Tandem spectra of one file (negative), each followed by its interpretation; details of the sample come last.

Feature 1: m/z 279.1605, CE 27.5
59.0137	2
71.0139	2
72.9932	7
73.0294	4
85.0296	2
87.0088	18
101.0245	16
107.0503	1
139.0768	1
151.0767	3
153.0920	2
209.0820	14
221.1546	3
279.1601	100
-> Ion C16H23O4-, likely [M-H]- of C16H24O4; structure open. (p = 0.92).
Fragment ions: m/z 59.0137 C2H3O2-; m/z 71.0139 C3H3O2-; m/z 72.9932 C2HO3-; m/z 73.0294 C3H5O2-; m/z 85.0296 C4H5O2-; m/z 87.0088 C3H3O3-; m/z 101.0245 C4H5O3-; m/z 107.0503 C7H7O-; m/z 139.0768 C8H11O2-; m/z 151.0767 C9H11O2-; m/z 153.0920 C9H13O2-; m/z 209.0820 C11H13O4- loss of C5H10; m/z 221.1546 C14H21O2- loss of C2H2O2; m/z 279.1601 C16H23O4- precursor

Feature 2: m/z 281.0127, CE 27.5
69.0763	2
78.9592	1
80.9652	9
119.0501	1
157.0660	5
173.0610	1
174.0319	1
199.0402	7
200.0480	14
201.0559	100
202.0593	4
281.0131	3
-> Ion C12H9O6S-, likely [M-H]- of C12H10O6S; structure open. (p = 0.99).
Fragment ions: m/z 80.9652 HO3S-; m/z 157.0660 C11H9O-; m/z 199.0402 C12H7O3- loss of H2O3S; m/z 200.0480 C12H8O3-•; m/z 201.0559 C12H9O3- loss of SO3; m/z 281.0131 C12H9O6S- precursor

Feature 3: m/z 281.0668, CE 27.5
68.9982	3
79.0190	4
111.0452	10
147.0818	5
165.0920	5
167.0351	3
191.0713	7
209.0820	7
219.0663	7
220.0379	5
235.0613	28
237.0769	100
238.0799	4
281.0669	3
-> The ion is C13H13O7-. (p = 1.00).
Fragment ions: m/z 79.0190 C5H3O-; m/z 111.0452 C6H7O2-; m/z 147.0818 C10H11O-; m/z 165.0920 C10H13O2-; m/z 191.0713 C11H11O3- loss of C2H2O4; m/z 209.0820 C11H13O4- loss of C2O3; m/z 219.0663 C12H11O4- loss of CH2O3; m/z 235.0613 C12H11O5- loss of CH2O2; m/z 237.0769 C12H13O5- loss of CO2; m/z 281.0669 C13H13O7- precursor

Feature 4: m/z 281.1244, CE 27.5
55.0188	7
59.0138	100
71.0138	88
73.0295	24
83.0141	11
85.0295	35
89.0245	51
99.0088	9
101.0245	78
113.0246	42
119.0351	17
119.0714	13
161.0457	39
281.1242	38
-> The ion is C11H21O8-. (p = 1.00).
Fragment ions: m/z 55.0188 C3H3O-; m/z 59.0138 C2H3O2-; m/z 71.0138 C3H3O2-; m/z 73.0295 C3H5O2-; m/z 83.0141 C4H3O2-; m/z 85.0295 C4H5O2-; m/z 89.0245 C3H5O3-; m/z 99.0088 C4H3O3-; m/z 101.0245 C4H5O3-; m/z 113.0246 C5H5O3-; m/z 119.0351 C4H7O4-; m/z 119.0714 C5H11O3-; m/z 161.0457 C6H9O5-; m/z 281.1242 C11H21O8- precursor

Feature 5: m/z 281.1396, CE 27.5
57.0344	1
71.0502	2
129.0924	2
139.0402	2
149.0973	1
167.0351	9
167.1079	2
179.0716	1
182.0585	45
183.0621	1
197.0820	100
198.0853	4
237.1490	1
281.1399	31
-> The ion is C15H21O5-. (p = 0.99).
Fragment ions: m/z 167.0351 C8H7O4-; m/z 182.0585 C9H10O4-•; m/z 197.0820 C10H13O4- loss of C5H8O; m/z 281.1399 C15H21O5- precursor

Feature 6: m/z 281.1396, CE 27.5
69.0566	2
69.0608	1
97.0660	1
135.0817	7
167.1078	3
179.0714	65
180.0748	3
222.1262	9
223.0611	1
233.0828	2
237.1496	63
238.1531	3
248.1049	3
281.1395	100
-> The ion is C15H21O5-. (p = 1.00).
Fragment ions: m/z 135.0817 C9H11O-; m/z 179.0714 C10H11O3-; m/z 222.1262 C13H18O3-•; m/z 237.1496 C14H21O3- loss of CO2; m/z 281.1395 C15H21O5- precursor

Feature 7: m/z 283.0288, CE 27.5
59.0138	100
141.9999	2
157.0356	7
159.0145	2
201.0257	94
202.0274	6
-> Unknown.

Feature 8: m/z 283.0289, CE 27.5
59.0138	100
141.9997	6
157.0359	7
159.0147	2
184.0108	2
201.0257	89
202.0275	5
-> No confident match or formula.

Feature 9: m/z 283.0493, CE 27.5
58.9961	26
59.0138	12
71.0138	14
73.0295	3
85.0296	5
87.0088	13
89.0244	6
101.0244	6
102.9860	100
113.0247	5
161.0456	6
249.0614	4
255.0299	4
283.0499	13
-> Ion C9H15O8S-, likely [M-H]- of C9H16O8S; structure open. (p = 0.99).
Possible structures for C9H16O8S [M-H]- (probability): O=C(O)C(CS)OC1OC(CO)C(O)C(O)C1O (in silico) (0.19); O=C(O)C1(S)CC(O)C(O)C(C(O)C(O)CO)O1 (0.04); not listed (0.77)
Fragment ions: m/z 58.9961 C2H3S-; m/z 59.0138 C2H3O2-; m/z 71.0138 C3H3O2-; m/z 85.0296 C4H5O2-; m/z 87.0088 C3H3O3-; m/z 89.0244 C3H5O3-; m/z 101.0244 C4H5O3-; m/z 102.9860 C3H3O2S-; m/z 113.0247 C5H5O3-; m/z 161.0456 C6H9O5-; m/z 249.0614 C9H13O8- loss of H2S; m/z 283.0499 C9H15O8S- precursor

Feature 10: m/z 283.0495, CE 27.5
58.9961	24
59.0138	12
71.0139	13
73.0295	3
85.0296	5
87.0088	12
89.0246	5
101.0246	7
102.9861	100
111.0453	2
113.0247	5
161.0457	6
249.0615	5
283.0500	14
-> Ion C9H15O8S-, likely [M-H]- of C9H16O8S; structure open. (p = 0.99).
Possible structures for C9H16O8S [M-H]- (probability): O=C(O)C(CS)OC1OC(CO)C(O)C(O)C1O (in silico) (0.19); O=C(O)C1(S)CC(O)C(O)C(C(O)C(O)CO)O1 (0.04); not listed (0.77)
Fragment ions: m/z 58.9961 C2H3S-; m/z 59.0138 C2H3O2-; m/z 71.0139 C3H3O2-; m/z 85.0296 C4H5O2-; m/z 87.0088 C3H3O3-; m/z 89.0246 C3H5O3-; m/z 101.0246 C4H5O3-; m/z 102.9861 C3H3O2S-; m/z 113.0247 C5H5O3-; m/z 161.0457 C6H9O5-; m/z 249.0615 C9H13O8- loss of H2S; m/z 283.0500 C9H15O8S- precursor

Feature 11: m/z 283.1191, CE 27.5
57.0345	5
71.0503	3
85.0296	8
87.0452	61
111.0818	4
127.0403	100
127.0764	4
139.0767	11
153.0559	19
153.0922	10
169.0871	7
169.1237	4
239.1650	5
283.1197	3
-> Ion C14H19O6-, likely [M-H]- of C14H20O6; structure open. (p = 0.93).
Fragment ions: m/z 57.0345 C3H5O-; m/z 85.0296 C4H5O2-; m/z 87.0452 C4H7O2-; m/z 111.0818 C7H11O-; m/z 127.0403 C6H7O3-; m/z 127.0764 C7H11O2-; m/z 139.0767 C8H11O2-; m/z 153.0559 C8H9O3-; m/z 153.0922 C9H13O2-; m/z 169.0871 C9H13O3-; m/z 283.1197 C14H19O6- precursor

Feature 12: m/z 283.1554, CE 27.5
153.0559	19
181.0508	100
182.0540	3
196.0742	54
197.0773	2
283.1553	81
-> The ion is C15H23O5-. (p = 0.96).
Fragment ions: m/z 153.0559 C8H9O3-; m/z 181.0508 C9H9O4-; m/z 196.0742 C10H12O4-•; m/z 283.1553 C15H23O5- precursor

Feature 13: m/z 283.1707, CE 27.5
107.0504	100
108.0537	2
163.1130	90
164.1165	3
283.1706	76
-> Ion C19H23O2-, likely [M-H]- of C19H24O2; structure open. Likely class: Benzene and substituted derivatives. (p = 0.99).
Possible structures for C19H24O2 [M-H]- (probability): Cc1ccc(O)c(Cc2cc(C)cc(C(C)(C)C)c2O)c1 (0.47); not listed (0.53)
Fragment ions: m/z 107.0504 C7H7O-; m/z 163.1130 C11H15O-; m/z 283.1706 C19H23O2- precursor

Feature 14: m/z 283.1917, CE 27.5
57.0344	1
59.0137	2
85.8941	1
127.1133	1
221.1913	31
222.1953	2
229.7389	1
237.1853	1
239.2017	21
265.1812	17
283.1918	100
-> The ion is C16H27O4-. (p = 1.00).
Fragment ions: m/z 57.0344 C3H5O-; m/z 59.0137 C2H3O2-; m/z 127.1133 C8H15O-; m/z 221.1913 C15H25O- loss of CH2O3; m/z 239.2017 C15H27O2- loss of CO2; m/z 265.1812 C16H25O3- loss of H2O; m/z 283.1918 C16H27O4- precursor

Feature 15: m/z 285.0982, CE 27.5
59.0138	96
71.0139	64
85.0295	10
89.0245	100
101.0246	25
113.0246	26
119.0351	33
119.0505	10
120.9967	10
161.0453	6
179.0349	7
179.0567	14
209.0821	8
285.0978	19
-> Ion C13H17O7-, likely [M-H]- of C13H18O7; structure open. Likely class: Organooxygen compounds. (p = 0.99).
Possible structures for C13H18O7 [M-H]- (probability): 2-hydroxybenzyl beta-d-glucopyranoside, OCC1OC(OCc2ccccc2O)C(O)C(O)C1O (0.19); OCC1OC(OCc2ccc(O)cc2)C(O)C(O)C1O (0.03); not listed (0.78)
Fragment ions: m/z 59.0138 C2H3O2-; m/z 71.0139 C3H3O2-; m/z 85.0295 C4H5O2-; m/z 89.0245 C3H5O3-; m/z 101.0246 C4H5O3-; m/z 113.0246 C5H5O3-; m/z 119.0351 C4H7O4-; m/z 119.0505 C8H7O-; m/z 161.0453 C6H9O5-; m/z 179.0349 C9H7O4-; m/z 179.0567 C6H11O6-; m/z 209.0821 C11H13O4- loss of C2H4O3; m/z 285.0978 C13H17O7- precursor

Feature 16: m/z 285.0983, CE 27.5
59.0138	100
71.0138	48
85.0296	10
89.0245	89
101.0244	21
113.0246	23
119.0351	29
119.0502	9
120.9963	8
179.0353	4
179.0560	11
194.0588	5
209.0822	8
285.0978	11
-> Ion C13H17O7-, likely [M-H]- of C13H18O7; structure open. Likely class: Organooxygen compounds. (p = 0.99).
Possible structures for C13H18O7 [M-H]- (probability): 2-hydroxybenzyl beta-d-glucopyranoside, OCC1OC(OCc2ccccc2O)C(O)C(O)C1O (0.19); OCC1OC(OCc2ccc(O)cc2)C(O)C(O)C1O (0.03); not listed (0.78)
Fragment ions: m/z 59.0138 C2H3O2-; m/z 71.0138 C3H3O2-; m/z 85.0296 C4H5O2-; m/z 89.0245 C3H5O3-; m/z 101.0244 C4H5O3-; m/z 113.0246 C5H5O3-; m/z 119.0351 C4H7O4-; m/z 119.0502 C8H7O-; m/z 179.0353 C9H7O4-; m/z 179.0560 C6H11O6-; m/z 209.0822 C11H13O4- loss of C2H4O3; m/z 285.0978 C13H17O7- precursor

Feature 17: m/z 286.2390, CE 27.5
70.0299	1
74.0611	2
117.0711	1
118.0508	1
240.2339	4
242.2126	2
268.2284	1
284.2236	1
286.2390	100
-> The ion is C16H32NO3-. (p = 1.00).
Fragment ions: m/z 70.0299 C3H4NO-; m/z 74.0611 C3H8NO-; m/z 117.0711 C9H9-; m/z 118.0508 C4H8NO3-; m/z 240.2339 C15H30NO- loss of CH2O2; m/z 242.2126 C14H28NO2- loss of C2H4O; m/z 268.2284 C16H30NO2- loss of H2O; m/z 286.2390 C16H32NO3- precursor

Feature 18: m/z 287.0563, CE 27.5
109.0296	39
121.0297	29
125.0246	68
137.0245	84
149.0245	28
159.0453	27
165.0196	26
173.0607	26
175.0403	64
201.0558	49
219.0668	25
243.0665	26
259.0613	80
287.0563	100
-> The ion is C15H11O6-. (p = 1.00).
Fragment ions: m/z 109.0296 C6H5O2-; m/z 121.0297 C7H5O2-; m/z 125.0246 C6H5O3-; m/z 137.0245 C7H5O3-; m/z 149.0245 C8H5O3-; m/z 159.0453 C10H7O2-; m/z 165.0196 C8H5O4-; m/z 173.0607 C11H9O2-; m/z 175.0403 C10H7O3-; m/z 201.0558 C12H9O3- loss of C3H2O3; m/z 243.0665 C14H11O4- loss of CO2; m/z 259.0613 C14H11O5- loss of CO; m/z 287.0563 C15H11O6- precursor

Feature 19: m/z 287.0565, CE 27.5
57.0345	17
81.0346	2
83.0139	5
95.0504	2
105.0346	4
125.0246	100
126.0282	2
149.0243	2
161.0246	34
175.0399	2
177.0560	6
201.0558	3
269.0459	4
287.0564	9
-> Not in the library, but it fragments like 2-(2,6-dihydroxyphenyl)-3,5,7-trihydroxy-2,3-dihydrochromen-4-one (O=C1c2c(O)cc(O)cc2OC(c2c(O)cccc2O)C1O) offset by -15.9949 = -O. That gives C15H12O6 ([M-H]-). Suggests one oxygen fewer (a deoxy form). The formula is firmer than the structure. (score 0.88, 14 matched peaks).
Fragment ions: m/z 57.0345 C3H5O-; m/z 81.0346 C5H5O-; m/z 83.0139 C4H3O2-; m/z 105.0346 C7H5O-; m/z 125.0246 C6H5O3-; m/z 149.0243 C8H5O3-; m/z 161.0246 C9H5O3-; m/z 175.0399 C10H7O3-; m/z 201.0558 C12H9O3- loss of C3H2O3; m/z 269.0459 C15H9O5- loss of H2O; m/z 287.0564 C15H11O6- precursor

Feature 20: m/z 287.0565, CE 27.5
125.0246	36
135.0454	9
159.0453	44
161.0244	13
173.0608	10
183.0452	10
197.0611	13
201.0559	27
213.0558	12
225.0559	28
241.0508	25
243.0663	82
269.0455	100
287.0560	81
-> The ion is C15H11O6-. (p = 1.00).
Fragment ions: m/z 125.0246 C6H5O3-; m/z 135.0454 C8H7O2-; m/z 159.0453 C10H7O2-; m/z 161.0244 C9H5O3-; m/z 173.0608 C11H9O2-; m/z 183.0452 C12H7O2-; m/z 197.0611 C13H9O2- loss of C2H2O4; m/z 201.0559 C12H9O3- loss of C3H2O3; m/z 213.0558 C13H9O3- loss of C2H2O3; m/z 225.0559 C14H9O3- loss of CH2O3; m/z 241.0508 C14H9O4- loss of CH2O2; m/z 243.0663 C14H11O4- loss of CO2; m/z 269.0455 C15H9O5- loss of H2O; m/z 287.0560 C15H11O6- precursor

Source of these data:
Study organism: Callistemon rigidus
Mass spectrometer: Q Exactive
Project: Reference metabolome of Callistemon rigidus, several tissues, redundant spectra removed
